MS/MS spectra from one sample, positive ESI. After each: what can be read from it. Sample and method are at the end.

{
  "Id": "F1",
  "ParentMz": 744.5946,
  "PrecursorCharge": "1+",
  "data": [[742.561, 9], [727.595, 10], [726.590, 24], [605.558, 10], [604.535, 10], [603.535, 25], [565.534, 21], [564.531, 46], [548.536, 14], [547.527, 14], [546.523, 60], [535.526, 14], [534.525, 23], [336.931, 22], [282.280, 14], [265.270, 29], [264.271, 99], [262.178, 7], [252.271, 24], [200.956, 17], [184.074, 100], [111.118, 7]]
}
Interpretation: Lipid: PC O-34:2 (C42H82NO7P, [M+H]+). Eluted at 6.7 min.
Peak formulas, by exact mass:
- 603.535: C39H71O4+
- 546.523: C36H68NO2+
- 535.526: C39H67+
- 534.525: C35H68NO2+
- 282.280: C18H36NO+
- 264.271: C18H34N+
- 184.074: C5H15NO4P+
- 111.118: C8H15+

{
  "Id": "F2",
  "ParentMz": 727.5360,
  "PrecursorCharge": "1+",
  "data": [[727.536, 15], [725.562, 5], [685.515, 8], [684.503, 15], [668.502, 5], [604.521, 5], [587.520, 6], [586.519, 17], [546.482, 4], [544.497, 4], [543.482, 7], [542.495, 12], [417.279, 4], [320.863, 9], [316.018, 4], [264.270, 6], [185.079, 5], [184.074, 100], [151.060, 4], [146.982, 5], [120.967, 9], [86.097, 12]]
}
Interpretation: Composition C38H77N2NaO7P+; not identified further. Another ion of the same compound would help confirm this. Eluted at 6.8 min.
Peak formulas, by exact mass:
- 727.536: C38H77N2NaO7P+ (precursor)
- 685.515: C37H75NaO7P+ (CH2N2 lost)
- 586.519: C36H69NNaO3+
- 417.279: C22H42O5P+
- 264.270: C18H34N+
- 146.982: C2H5NaO4P+
- 86.097: C5H12N+

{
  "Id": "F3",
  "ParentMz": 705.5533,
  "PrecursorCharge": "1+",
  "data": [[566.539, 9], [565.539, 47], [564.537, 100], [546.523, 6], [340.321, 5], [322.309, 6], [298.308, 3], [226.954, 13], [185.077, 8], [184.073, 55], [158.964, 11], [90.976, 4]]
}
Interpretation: Composition C38H78N2O7P+; not identified further. Eluted at 6.8 min.
Peak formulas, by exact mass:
- 564.537: C36H70NO3+
- 546.523: C36H68NO2+
- 340.321: C21H42NO2+
- 184.073: C9H12O4+•

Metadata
Sample origin: Prevotella nigrescens
Acquired on: maXis
Material: bacterial culture
Medium: fecal culture medium with bile salts
Time: 72 h anaerobic incubation
Method: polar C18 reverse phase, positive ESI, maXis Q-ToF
Extract: methanol
Strain: Prevotella nigrescens CC14M
Data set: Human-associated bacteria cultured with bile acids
